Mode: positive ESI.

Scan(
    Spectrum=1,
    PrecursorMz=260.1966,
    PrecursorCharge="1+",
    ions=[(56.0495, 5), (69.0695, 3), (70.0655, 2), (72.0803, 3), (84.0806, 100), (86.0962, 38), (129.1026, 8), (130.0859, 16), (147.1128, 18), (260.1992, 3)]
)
Ion C12H26N3O3+, likely [M+H]+ of C12H25N3O3; structure open. Class: Carboxylic acids and derivatives. (p = 0.98). Observed at 716 s. Energy setting: 50.
Assigned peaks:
  56.0495 C3H6N+
  84.0806 C5H10N+
  86.0962 C5H12N+
  129.1026 C6H13N2O+
  130.0859 C6H12NO2+
  147.1128 C6H15N2O2+
  260.1992 C12H26N3O3+ precursor

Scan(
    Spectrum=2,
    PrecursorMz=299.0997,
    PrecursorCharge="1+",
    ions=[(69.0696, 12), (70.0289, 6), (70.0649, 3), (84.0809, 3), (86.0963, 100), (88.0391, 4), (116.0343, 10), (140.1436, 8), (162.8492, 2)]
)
Ion C9H20N2O7P+, likely [M+H]+ of C9H19N2O7P; structure open. Class: Carboxylic acids and derivatives. (p = 0.99). Observed at 719 s. Energy setting: 50.
Ranked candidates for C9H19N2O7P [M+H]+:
  CCC(C)C(N)C(=O)NC(COP(=O)(O)O)C(=O)O (in silico) (0.19)
  CC(C)CC(N)C(=O)NC(COP(=O)(O)O)C(=O)O (in silico) (0.04)
  not listed (0.77)
Assigned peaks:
  69.0696 C5H9+
  70.0289 C3H4NO+
  86.0963 C5H12N+
  88.0391 C3H6NO2+
  116.0343 C4H6NO3+
  140.1436 C9H18N+

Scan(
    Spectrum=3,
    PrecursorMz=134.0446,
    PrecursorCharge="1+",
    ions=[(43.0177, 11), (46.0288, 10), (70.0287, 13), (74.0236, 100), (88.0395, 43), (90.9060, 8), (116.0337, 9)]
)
C4H7NO4, seen as [M+H]+. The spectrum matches Aspartic acid, NC(CC(=O)O)C(=O)O (MSI level 2). Class: Organic acids and derivatives > Carboxylic acids and derivatives. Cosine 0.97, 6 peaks. Observed at 715 s. Energy setting: 50.
Assigned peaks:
  43.0177 C2H3O+ (loss of C2H5NO3)
  46.0288 CH4NO+ (loss of C3H4O3)
  70.0287 C3H4NO+ (loss of CH2O2 + H2O)
  74.0236 C2H4NO2+ (loss of C2H4O2)
  88.0395 C3H6NO2+ (loss of CH2O2)
  116.0337 C4H6NO3+ (loss of H2O)

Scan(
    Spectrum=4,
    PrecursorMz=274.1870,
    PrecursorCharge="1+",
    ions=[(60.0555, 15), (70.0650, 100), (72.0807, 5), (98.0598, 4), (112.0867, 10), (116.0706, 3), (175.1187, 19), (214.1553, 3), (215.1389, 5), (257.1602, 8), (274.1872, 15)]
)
The ion is C11H24N5O3+. Class: Carboxylic acids and derivatives. (p = 1.00). Observed at 719 s. Energy setting: 50.
Assigned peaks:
  70.0650 C4H8N+
  72.0807 C4H10N+
  112.0867 C5H10N3+
  175.1187 C6H15N4O2+ (loss of C5H9NO)
  215.1389 C10H19N2O3+ (loss of CH5N3)
  257.1602 C11H21N4O3+ (loss of NH3)
  274.1872 C11H24N5O3+ precursor

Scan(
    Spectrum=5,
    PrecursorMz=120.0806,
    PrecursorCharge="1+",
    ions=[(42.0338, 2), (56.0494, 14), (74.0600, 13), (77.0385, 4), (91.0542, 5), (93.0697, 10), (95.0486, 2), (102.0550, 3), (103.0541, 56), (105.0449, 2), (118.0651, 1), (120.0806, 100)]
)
The ion is C8H10N+. Possibly formed in the source. (p = 1.00). Observed at 716 s. Energy setting: 50.
Assigned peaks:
  56.0494 C3H6N+ (loss of C5H4)
  77.0385 C6H5+ (loss of C2H5N)
  91.0542 C7H7+ (loss of CH3N)
  93.0697 C7H9+ (loss of HCN)
  103.0541 C8H7+ (loss of NH3)
  120.0806 C8H10N+ precursor

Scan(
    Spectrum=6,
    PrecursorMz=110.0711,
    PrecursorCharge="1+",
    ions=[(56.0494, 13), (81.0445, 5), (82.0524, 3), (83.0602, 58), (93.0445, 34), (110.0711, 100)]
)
The ion is C5H8N3+. Possibly formed in the source. (p = 1.00). Observed at 719 s. Energy setting: 50.
Assigned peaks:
  56.0494 C3H6N+ (loss of C2H2N2)
  81.0445 C4H5N2+ (loss of CH3N)
  83.0602 C4H7N2+ (loss of HCN)
  93.0445 C5H5N2+ (loss of NH3)
  110.0711 C5H8N3+ precursor

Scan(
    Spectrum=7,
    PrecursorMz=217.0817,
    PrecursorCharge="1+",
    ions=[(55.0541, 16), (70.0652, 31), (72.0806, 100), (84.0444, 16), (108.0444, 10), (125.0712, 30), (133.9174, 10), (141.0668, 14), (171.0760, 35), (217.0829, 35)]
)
The ion is C8H13N2O5+. Class: Carboxylic acids and derivatives. Possibly formed in the source. (p = 0.99). Observed at 717 s. Energy setting: 50.
Assigned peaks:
  55.0541 C4H7+
  70.0652 C4H8N+
  72.0806 C4H10N+
  84.0444 C4H6NO+
  108.0444 C6H6NO+
  125.0712 C6H9N2O+ (loss of C2H4O4)
  171.0760 C7H11N2O3+ (loss of CH2O2)
  217.0829 C8H13N2O5+ precursor

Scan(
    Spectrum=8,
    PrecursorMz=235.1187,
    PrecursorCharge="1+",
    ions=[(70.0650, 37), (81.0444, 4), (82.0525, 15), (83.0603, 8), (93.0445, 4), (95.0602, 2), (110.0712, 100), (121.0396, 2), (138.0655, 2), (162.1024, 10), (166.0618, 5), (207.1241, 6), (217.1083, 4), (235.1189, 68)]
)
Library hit: Cyclo(his-pro); C11H14N4O2; [M+H]+; O=C1NC(Cc2cnc[nH]2)C(=O)N2CCCC12. Isomers are not excluded. (Organic acids and derivatives > Carboxylic acids and derivatives). Observed at 718 s. Energy setting: 50.
Assigned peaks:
  70.0650 C4H8N+
  81.0444 C4H5N2+
  83.0603 C4H7N2+
  93.0445 C5H5N2+
  95.0602 C5H7N2+
  110.0712 C5H8N3+
  121.0396 C6H5N2O+
  138.0655 C6H8N3O+ (loss of C5H7NO)
  162.1024 C9H12N3+ (loss of C2H3NO2)
  166.0618 C7H8N3O2+ (loss of C4H7N)
  207.1241 C10H15N4O+ (loss of CO)
  217.1083 C11H13N4O+ (loss of H2O)
  235.1189 C11H15N4O2+ precursor

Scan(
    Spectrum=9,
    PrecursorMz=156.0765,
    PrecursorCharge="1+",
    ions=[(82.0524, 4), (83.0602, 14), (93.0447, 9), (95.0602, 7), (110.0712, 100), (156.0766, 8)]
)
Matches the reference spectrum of histidine. Formula C6H9N3O2, ion [M+H]+, structure NC(Cc1cnc[nH]1)C(=O)O. (Carboxylic acids and derivatives). Observed at 720 s. Energy setting: 50.
Assigned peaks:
  83.0602 C4H7N2+ (loss of C2H3NO2)
  93.0447 C5H5N2+ (loss of CH5NO2)
  95.0602 C5H7N2+ (loss of CH3NO2)
  110.0712 C5H8N3+ histidine immonium
  156.0766 C6H10N3O2+ precursor

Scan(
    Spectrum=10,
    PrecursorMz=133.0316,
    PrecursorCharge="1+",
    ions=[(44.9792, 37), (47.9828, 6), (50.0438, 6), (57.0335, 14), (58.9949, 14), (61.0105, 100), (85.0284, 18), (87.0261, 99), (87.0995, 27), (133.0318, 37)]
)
The ion is C5H9O2S+. (p = 1.00). Observed at 716 s. Energy setting: 50.
Assigned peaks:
  44.9792 CHS+ (loss of C4H8O2)
  57.0335 C3H5O+ (loss of C2H4OS)
  58.9949 C2H3S+ (loss of C3H6O2)
  61.0105 C2H5S+ (loss of C3H4O2)
  85.0284 C4H5O2+ (loss of CH4S)
  87.0261 C4H7S+ (loss of CH2O2)
  133.0318 C5H9O2S+ precursor

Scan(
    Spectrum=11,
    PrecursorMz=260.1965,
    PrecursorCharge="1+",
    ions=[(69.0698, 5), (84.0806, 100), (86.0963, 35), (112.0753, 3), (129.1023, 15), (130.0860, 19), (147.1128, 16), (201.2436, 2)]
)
Neutral formula C12H25N3O3 ([M+H]+); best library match H-Lys-Leu-OH, SMILES C(N)CCCC(N)C(=O)NC(CC(C)C)C(=O)O. Ambiguous: isoleucyl-lysine (CCC(C)C(N)C(=O)NC(CCCCN)C(=O)O) fits too. Class: Organic acids and derivatives / Carboxylic acids and derivatives. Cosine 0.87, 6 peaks. Observed at 720 s. Energy setting: 50.
Assigned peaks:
  84.0806 C5H10N+
  86.0963 C5H12N+
  129.1023 C6H13N2O+
  130.0860 C6H12NO2+
  147.1128 C6H15N2O2+

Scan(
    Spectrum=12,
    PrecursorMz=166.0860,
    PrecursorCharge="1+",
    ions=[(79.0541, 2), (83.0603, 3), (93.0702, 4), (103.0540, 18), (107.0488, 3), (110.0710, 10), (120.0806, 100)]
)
Ion C9H12NO2+, likely [M+H]+ of C9H11NO2; structure open. Class: Carboxylic acids and derivatives. (p = 1.00). Observed at 718 s. Energy setting: 50.
Ranked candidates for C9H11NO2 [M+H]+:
  Phenylalanine, NC(Cc1ccccc1)C(=O)O (0.37)
  not listed (0.63)
Assigned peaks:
  103.0540 C8H7+ (loss of CH5NO2)
  120.0806 C8H10N+ (loss of CH2O2)

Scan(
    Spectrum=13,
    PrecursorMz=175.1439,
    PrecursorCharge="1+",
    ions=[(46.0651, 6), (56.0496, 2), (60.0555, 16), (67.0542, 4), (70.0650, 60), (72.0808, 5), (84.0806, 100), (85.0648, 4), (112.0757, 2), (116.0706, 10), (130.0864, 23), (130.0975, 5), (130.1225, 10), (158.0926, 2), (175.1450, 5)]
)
C8H18N2O2, [M+H]+: N6,N6-Dimethyllysine or an isomer (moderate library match). CN(C)CCCCC(N)C(=O)O. (Carboxylic acids and derivatives). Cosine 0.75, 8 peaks. Observed at 719 s. Energy setting: 50.
Assigned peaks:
  46.0651 C2H8N+
  56.0496 C3H6N+
  67.0542 C5H7+
  84.0806 C5H10N+ (loss of C3H9NO2)
  85.0648 C5H9O+ (loss of C3H10N2O)
  130.0864 C6H12NO2+ (loss of C2H7N)
  130.1225 C7H16NO+ (loss of CH3NO)
  175.1450 C8H19N2O2+ precursor

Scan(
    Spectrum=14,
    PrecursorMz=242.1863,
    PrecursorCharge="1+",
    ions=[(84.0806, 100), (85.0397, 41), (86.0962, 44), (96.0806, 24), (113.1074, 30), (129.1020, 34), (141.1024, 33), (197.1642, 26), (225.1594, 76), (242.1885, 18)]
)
Ion C12H24N3O2+, likely [M+H]+ of C12H23N3O2; structure open. (p = 0.74). Observed at 717 s. Energy setting: 50.
Ranked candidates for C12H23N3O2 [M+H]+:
  3-(4-aminobutyl)-6-(2-methylpropyl)piperazine-2,5-dione, CC(C)CC1NC(=O)C(CCCCN)NC1=O (0.24)
  3-(4-aminobutyl)-6-[(2S)-butan-2-yl]piperazine-2,5-dione, CCC(C)C1NC(=O)C(CCCCN)NC1=O (in silico) (0.04)
  not listed (0.72)
Assigned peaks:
  84.0806 C5H10N+
  85.0397 C3H5N2O+
  86.0962 C5H12N+
  96.0806 C6H10N+
  113.1074 C6H13N2+
  129.1020 C6H13N2O+
  141.1024 C7H13N2O+
  197.1642 C11H21N2O+ (loss of CH3NO)
  225.1594 C12H21N2O2+ (loss of NH3)
  242.1885 C12H24N3O2+ precursor

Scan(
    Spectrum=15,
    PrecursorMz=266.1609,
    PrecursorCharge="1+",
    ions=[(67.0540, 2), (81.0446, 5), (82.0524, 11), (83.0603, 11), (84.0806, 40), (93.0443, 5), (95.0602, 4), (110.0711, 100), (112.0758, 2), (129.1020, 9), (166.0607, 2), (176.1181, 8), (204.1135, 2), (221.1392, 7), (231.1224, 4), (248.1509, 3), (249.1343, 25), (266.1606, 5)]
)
The ion is C12H20N5O2+. Class: Carboxylic acids and derivatives. (p = 0.95). Observed at 717 s. Energy setting: 50.
Assigned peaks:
  81.0446 C4H5N2+
  83.0603 C4H7N2+
  84.0806 C5H10N+
  93.0443 C5H5N2+
  110.0711 C5H8N3+
  129.1020 C6H13N2O+
  176.1181 C10H14N3+ (loss of C2H6N2O2)
  249.1343 C12H17N4O2+ (loss of NH3)
  266.1606 C12H20N5O2+ precursor

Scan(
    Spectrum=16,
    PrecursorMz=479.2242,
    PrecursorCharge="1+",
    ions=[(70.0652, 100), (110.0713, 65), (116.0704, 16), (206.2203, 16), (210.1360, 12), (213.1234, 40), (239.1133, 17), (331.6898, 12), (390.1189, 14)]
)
Ion C21H31N6O7+, likely [M+H]+ of C21H30N6O7; structure open. (p = 0.96). Observed at 718 s. Energy setting: 50.
Assigned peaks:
  70.0652 C4H8N+
  110.0713 C5H8N3+
  116.0704 C5H10NO2+
  210.1360 C11H18N2O2+•
  213.1234 C10H17N2O3+
  239.1133 C10H15N4O3+

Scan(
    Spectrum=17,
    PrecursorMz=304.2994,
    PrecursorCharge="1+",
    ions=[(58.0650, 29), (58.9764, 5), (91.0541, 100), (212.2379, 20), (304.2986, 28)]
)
[M]+ of C21H38N: Benzododecinium, CCCCCCCCCCCC[N+](C)(C)Cc1ccccc1, or an isomer much like it. Class: Benzene and substituted derivatives. (p = 0.97). Observed at 716 s. Energy setting: 50.
Ranked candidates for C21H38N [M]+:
  Benzododecinium, CCCCCCCCCCCC[N+](C)(C)Cc1ccccc1 (0.97)
  not listed (0.03)
Assigned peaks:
  58.0650 C3H8N+
  91.0541 C7H7+
  212.2379 C14H30N+ (loss of C7H8)
  304.2986 C21H38N+ precursor

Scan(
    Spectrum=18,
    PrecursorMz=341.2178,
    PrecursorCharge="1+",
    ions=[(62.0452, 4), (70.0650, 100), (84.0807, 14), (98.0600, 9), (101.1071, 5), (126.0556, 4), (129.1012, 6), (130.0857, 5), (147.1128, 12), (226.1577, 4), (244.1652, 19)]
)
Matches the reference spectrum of prolylprolyllysine. Formula C16H28N4O4, ion [M+H]+, structure C1(C(=O)NC(CCCCN)C(=O)O)CCCN1C(=O)C1CCCN1. A positional isomer or stereoisomer could give the same spectrum. Class: Organic Polymers / Polypeptides. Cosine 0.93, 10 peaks. Observed at 717 s. Energy setting: 50.
Assigned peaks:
  70.0650 C4H8N+ pyrrolinium (proline/pyrrolidine immonium)
  84.0807 C5H10N+
  98.0600 C5H8NO+
  101.1071 C5H13N2+
  126.0556 C6H8NO2+
  129.1012 C6H13N2O+
  130.0857 C6H12NO2+
  147.1128 C6H15N2O2+
  244.1652 C11H22N3O3+ (loss of C5H7NO)

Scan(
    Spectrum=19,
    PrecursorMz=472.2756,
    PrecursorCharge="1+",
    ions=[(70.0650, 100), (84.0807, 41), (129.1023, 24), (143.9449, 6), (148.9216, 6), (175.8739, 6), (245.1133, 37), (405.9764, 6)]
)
Ion C21H38N5O7+, likely [M+H]+ of C21H37N5O7; structure open. (p = 0.99). Observed at 717 s. Energy setting: 50.
Ranked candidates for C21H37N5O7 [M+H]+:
  CC(C)C(NC(=O)C(N)CCCCN)C(=O)N1CCCC1C(=O)NC(CCC(=O)O)C(=O)O (in silico) (0.20)
  not listed (0.80)
Assigned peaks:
  70.0650 C4H8N+
  84.0807 C5H10N+
  129.1023 C6H13N2O+
  245.1133 C10H17N2O5+

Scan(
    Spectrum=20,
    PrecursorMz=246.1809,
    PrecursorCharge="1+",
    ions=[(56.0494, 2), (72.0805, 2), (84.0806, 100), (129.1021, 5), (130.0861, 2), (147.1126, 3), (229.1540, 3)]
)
Ion C11H24N3O3+, likely [M+H]+ of C11H23N3O3; structure open. Class: Carboxylic acids and derivatives. (p = 1.00). Observed at 717 s. Energy setting: 50.
Ranked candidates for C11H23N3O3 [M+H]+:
  Lysylvaline, CC(C)C(NC(=O)C(N)CCCCN)C(=O)O (0.30)
  Valyllysine, CC(C)C(N)C(=O)NC(CCCCN)C(=O)O (0.05)
  not listed (0.65)
Assigned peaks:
  84.0806 C5H10N+
  129.1021 C6H13N2O+

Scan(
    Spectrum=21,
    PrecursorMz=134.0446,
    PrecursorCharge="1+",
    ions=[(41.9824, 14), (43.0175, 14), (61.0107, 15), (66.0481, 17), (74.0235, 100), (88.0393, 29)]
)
The ion is C4H8NO4+. Possibly formed in the source. (p = 1.00). Observed at 720 s. Energy setting: 50.
Assigned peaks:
  43.0175 C2H3O+ (loss of C2H5NO3)
  74.0235 C2H4NO2+ (loss of C2H4O2)
  88.0393 C3H6NO2+ (loss of CH2O2)

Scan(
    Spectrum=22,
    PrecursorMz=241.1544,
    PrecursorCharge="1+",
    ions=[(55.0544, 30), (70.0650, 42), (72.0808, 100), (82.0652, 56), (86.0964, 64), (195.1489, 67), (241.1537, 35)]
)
The ion is C12H21N2O3+. Class: Carboxylic acids and derivatives. (p = 1.00). Observed at 718 s. Energy setting: 50.
Assigned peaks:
  55.0544 C4H7+
  70.0650 C4H8N+
  72.0808 C4H10N+
  82.0652 C5H8N+
  86.0964 C5H12N+
  195.1489 C11H19N2O+ (loss of CH2O2)
  241.1537 C12H21N2O3+ precursor

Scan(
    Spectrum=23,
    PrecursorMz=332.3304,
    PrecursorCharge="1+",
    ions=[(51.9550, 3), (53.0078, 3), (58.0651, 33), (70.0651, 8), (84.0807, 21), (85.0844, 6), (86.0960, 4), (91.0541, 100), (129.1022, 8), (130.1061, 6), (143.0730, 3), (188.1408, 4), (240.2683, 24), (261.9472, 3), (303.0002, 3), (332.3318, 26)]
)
[M]+ of C23H42N: Benzyl-dimethyl-tetradecylammonium, CCCCCCCCCCCCCC[N+](C)(C)Cc1ccccc1, or an isomer much like it. Class: Benzene and substituted derivatives. (p = 0.96). Observed at 720 s. Energy setting: 50.
Ranked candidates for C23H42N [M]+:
  Benzyl-dimethyl-tetradecylammonium, CCCCCCCCCCCCCC[N+](C)(C)Cc1ccccc1 (0.96)
  not listed (0.04)
Assigned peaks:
  58.0651 C3H8N+
  70.0651 C4H8N+
  84.0807 C5H10N+
  86.0960 C5H12N+
  91.0541 C7H7+
  240.2683 C16H34N+ (loss of C7H8)
  332.3318 C23H42N+ precursor

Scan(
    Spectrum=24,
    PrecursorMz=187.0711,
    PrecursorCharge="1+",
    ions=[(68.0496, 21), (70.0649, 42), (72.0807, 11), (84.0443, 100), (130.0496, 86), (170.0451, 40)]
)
The ion is C7H11N2O4+. Class: Carboxylic acids and derivatives. (p = 0.99). Observed at 716 s. Energy setting: 50.
Ranked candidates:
  glycyl-glutamate, NCC(=O)NC(CCC(=O)O)C(=O)O as [M+H-H2O]+ (0.13)
  NCC(=O)N1C(=O)CCC1C(=O)O as [M+H]+ (in silico) (0.13)
  not listed (0.74)
Assigned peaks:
  68.0496 C4H6N+
  70.0649 C4H8N+
  72.0807 C4H10N+
  84.0443 C4H6NO+
  130.0496 C5H8NO3+ (loss of C2H3NO)
  170.0451 C7H8NO4+ (loss of NH3)

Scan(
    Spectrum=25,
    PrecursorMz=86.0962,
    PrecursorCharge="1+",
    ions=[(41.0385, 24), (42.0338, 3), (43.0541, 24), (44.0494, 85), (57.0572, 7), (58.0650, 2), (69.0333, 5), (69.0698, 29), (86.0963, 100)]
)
The ion is C5H12N+. Possibly formed in the source. (p = 1.00). Observed at 718 s. Energy setting: 50.
Assigned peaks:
  41.0385 C3H5+ (loss of C2H7N)
  43.0541 C3H7+ (loss of C2H5N)
  44.0494 C2H6N+ (loss of C3H6)
  69.0698 C5H9+ (loss of NH3)
  86.0963 C5H12N+ precursor

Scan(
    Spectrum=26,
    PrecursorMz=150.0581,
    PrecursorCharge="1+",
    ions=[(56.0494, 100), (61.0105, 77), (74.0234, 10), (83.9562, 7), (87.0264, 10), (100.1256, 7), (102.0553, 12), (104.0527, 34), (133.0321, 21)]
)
C5H11NO2S, seen as [M+H]+. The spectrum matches Methionine, CSCCC(N)C(=O)O (MSI level 2). Stereochemistry is not determined. (Organic acids and derivatives / Carboxylic acids and derivatives). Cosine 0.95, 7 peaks. Observed at 717 s. Energy setting: 50.
Assigned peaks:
  56.0494 C3H6N+ (loss of C2H6O2S)
  61.0105 C2H5S+ (loss of C3H7NO2)
  74.0234 C2H4NO2+ (loss of C3H8S)
  87.0264 C4H7S+ (loss of CH5NO2)
  102.0553 C4H8NO2+ (loss of CH4S)
  104.0527 C4H10NS+ (loss of CH2O2)
  133.0321 C5H9O2S+ (loss of NH3)

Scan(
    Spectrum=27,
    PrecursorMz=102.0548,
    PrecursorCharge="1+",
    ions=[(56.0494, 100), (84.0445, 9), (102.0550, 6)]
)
The ion is C4H8NO2+. Possibly formed in the source. (p = 1.00). Observed at 718 s. Energy setting: 50.
Assigned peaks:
  56.0494 C3H6N+ (loss of CH2O2)
  84.0445 C4H6NO+ (loss of H2O)
  102.0550 C4H8NO2+ precursor

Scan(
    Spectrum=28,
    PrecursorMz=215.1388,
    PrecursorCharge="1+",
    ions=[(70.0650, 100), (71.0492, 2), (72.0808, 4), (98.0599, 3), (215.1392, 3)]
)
The ion is C10H19N2O3+. Class: Carboxylic acids and derivatives. Possibly formed in the source. (p = 1.00). Observed at 718 s. Energy setting: 50.
Assigned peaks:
  70.0650 C4H8N+
  215.1392 C10H19N2O3+ precursor

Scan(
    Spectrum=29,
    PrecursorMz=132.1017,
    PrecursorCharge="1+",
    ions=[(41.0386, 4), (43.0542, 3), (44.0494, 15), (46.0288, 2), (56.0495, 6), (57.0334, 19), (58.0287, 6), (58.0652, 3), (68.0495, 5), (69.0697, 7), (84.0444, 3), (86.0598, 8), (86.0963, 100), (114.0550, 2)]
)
Tentative: Leucine (C6H13NO2, [M+H]+), CC(C)CC(N)C(=O)O, or a close isomer. The spectrum does not separate it from Norleucine (CCCCC(N)C(=O)O). Belongs to Organic acids and derivatives / Carboxylic acids and derivatives. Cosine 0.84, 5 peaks. Observed at 720 s. Energy setting: 50.
Assigned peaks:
  41.0386 C3H5+ (loss of C3H9NO2)
  43.0542 C3H7+ (loss of C3H7NO2)
  44.0494 C2H6N+ (loss of C4H8O2)
  69.0697 C5H9+ (loss of CH5NO2)
  86.0963 C5H12N+ (loss of CH2O2)

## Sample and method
Organism or sample type: Escherichia coli
Acquired on: Thermo Orbitrap Exploris 240
Sample: dose: 4x MIC; material: culture supernatant; time: 0 h; strain: clinical isolate
Project: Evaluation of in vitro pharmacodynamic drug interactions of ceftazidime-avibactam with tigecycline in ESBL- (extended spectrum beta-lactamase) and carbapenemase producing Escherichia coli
